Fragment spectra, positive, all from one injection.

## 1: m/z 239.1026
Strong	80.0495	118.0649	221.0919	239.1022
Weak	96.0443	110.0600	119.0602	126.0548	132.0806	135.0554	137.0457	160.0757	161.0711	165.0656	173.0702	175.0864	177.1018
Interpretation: The ion is C11H15N2O4+. Retention 46 s.
Peak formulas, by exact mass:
  239.1022 precursor
  221.0919 C11H13N2O3+ (H2O lost)
  175.0864 C10H11N2O+ (CH2O2 + H2O lost)
  161.0711 C9H9N2O+ (C2H6O3 lost)
  160.0757 C10H10NO+ (CH5NO3 lost)
  135.0554 C7H7N2O+ (C4H8O3 lost)
  132.0806 C9H10N+ (C2H5NO4 lost)
  126.0548 C6H8NO2+ (C5H7NO2 lost)
  118.0649 C8H8N+ (C3H7NO4 lost)
  110.0600 C6H8NO+ (C5H7NO3 lost)
  96.0443 C5H6NO+ (C6H9NO3 lost)
  80.0495 C5H6N+ (C6H9NO4 lost)

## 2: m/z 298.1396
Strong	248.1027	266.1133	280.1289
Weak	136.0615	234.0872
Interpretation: C13H20N3O5+ fits the precursor and fragments; [M+H]+ of C13H19N3O5. Structure not assigned. Retention 47 s.
Peak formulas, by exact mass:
  280.1289 C13H18N3O4+ (H2O lost)
  266.1133 C12H16N3O4+ (CH4O lost)
  248.1027 C12H14N3O3+ (CH6O2 lost)
  234.0872 C11H12N3O3+ (C2H8O2 lost)

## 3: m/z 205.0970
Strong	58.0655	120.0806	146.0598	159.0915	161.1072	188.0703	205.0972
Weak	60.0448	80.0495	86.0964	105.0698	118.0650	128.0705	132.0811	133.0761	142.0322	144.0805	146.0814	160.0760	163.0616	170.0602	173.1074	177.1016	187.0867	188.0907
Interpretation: Ion C11H13N2O2+, likely [M+H]+ of C11H12N2O2; structure open. Retention 48 s.
Candidates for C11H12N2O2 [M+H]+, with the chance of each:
  48% Tryptophan, NC(Cc1c[nH]c2ccccc12)C(=O)O
  6% 2-(1H-indol-3-ylmethylamino)acetic acid, O=C(O)CNCc1c[nH]c2ccccc12
  46% other
Peak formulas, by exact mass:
  205.0972 precursor
  188.0703 C11H10NO2+ (NH3 lost)
  187.0867 C11H11N2O+ (H2O lost)
  177.1016 C10H13N2O+ (CO lost)
  170.0602 C11H8NO+ (H2O + NH3 lost)
  161.1072 C10H13N2+ (CO2 lost)
  159.0915 C10H11N2+ (CH2O2 lost)
  146.0598 C9H8NO+ (C2H5NO lost)
  144.0805 C10H10N+ (CH3NO2 lost)
  133.0761 C8H9N2+ (C3H4O2 lost)
  132.0811 C9H10N+ (C2H3NO2 lost)
  128.0705 C6H10NO2+ (C5H3N lost)
  120.0806 C8H10N+ (C3H3NO2 lost)
  118.0650 C8H8N+ (C3H5NO2 lost)
  80.0495 C5H6N+ (C6H7NO2 lost)
  60.0448 C2H6NO+ (C9H7NO lost)
  58.0655 C3H8N+ (C8H5NO2 lost)

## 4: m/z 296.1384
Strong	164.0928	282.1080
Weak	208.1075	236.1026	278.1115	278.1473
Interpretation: No confident match or formula. Retention 54 s.

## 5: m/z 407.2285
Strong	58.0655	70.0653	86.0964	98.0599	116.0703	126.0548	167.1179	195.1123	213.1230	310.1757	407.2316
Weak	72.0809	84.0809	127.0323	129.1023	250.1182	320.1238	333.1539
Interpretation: Ion C20H31N4O5+, likely [M+H]+ of C20H30N4O5; structure open. Retention 54 s.
Candidates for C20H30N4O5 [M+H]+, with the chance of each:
  22% O=C(O)C1CCCN1C(=O)C1CCCN1C(=O)C1CCCN1C(=O)C1CCCN1 (in silico)
  3% O=C(OC(=O)C1CCCN1C(=O)C1CCCN1)C1CCCN1C(=O)C1CCCN1
  75% other
Peak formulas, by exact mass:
  407.2316 precursor
  310.1757 C15H24N3O4+ (C5H7NO lost)
  213.1230 C10H17N2O3+ (C10H14N2O2 lost)
  195.1123 C10H15N2O2+
  167.1179 C9H15N2O+
  129.1023 C6H13N2O+
  126.0548 C6H8NO2+
  116.0703 C5H10NO2+
  98.0599 C5H8NO+
  86.0964 C5H12N+
  84.0809 C5H10N+
  70.0653 C4H8N+
  58.0655 C3H8N+

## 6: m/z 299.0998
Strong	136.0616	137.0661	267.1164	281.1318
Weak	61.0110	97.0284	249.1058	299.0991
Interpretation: No annotation. Retention 55 s.

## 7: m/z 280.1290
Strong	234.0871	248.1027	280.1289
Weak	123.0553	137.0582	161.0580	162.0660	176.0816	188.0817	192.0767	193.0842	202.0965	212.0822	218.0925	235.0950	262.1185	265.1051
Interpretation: The ion is C13H18N3O4+. Retention 55 s.
Peak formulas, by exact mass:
  280.1289 precursor
  265.1051 C12H15N3O4+•
  262.1185 C13H16N3O3+ (H2O lost)
  248.1027 C12H14N3O3+ (CH4O lost)
  235.0950 C11H13N3O3+•
  234.0871 C11H12N3O3+ (C2H6O lost)
  218.0925 C11H12N3O2+ (C2H6O2 lost)
  188.0817 C10H10N3O+ (C3H8O3 lost)
  176.0816 C9H10N3O+ (C4H8O3 lost)
  162.0660 C8H8N3O+ (C5H10O3 lost)
  137.0582 C6H7N3O+•

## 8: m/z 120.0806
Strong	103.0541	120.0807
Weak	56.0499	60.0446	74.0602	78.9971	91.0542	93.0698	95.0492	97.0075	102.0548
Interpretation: The ion is C8H10N+. Retention 56 s.
Peak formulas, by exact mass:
  120.0807 precursor
  103.0541 C8H7+ (NH3 lost)
  93.0698 C7H9+ (HCN lost)
  91.0542 C7H7+ (CH3N lost)
  56.0499 C3H6N+ (C5H4 lost)

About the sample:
Source given for the study: environmental samples
Acquired on: Q Exactive
Study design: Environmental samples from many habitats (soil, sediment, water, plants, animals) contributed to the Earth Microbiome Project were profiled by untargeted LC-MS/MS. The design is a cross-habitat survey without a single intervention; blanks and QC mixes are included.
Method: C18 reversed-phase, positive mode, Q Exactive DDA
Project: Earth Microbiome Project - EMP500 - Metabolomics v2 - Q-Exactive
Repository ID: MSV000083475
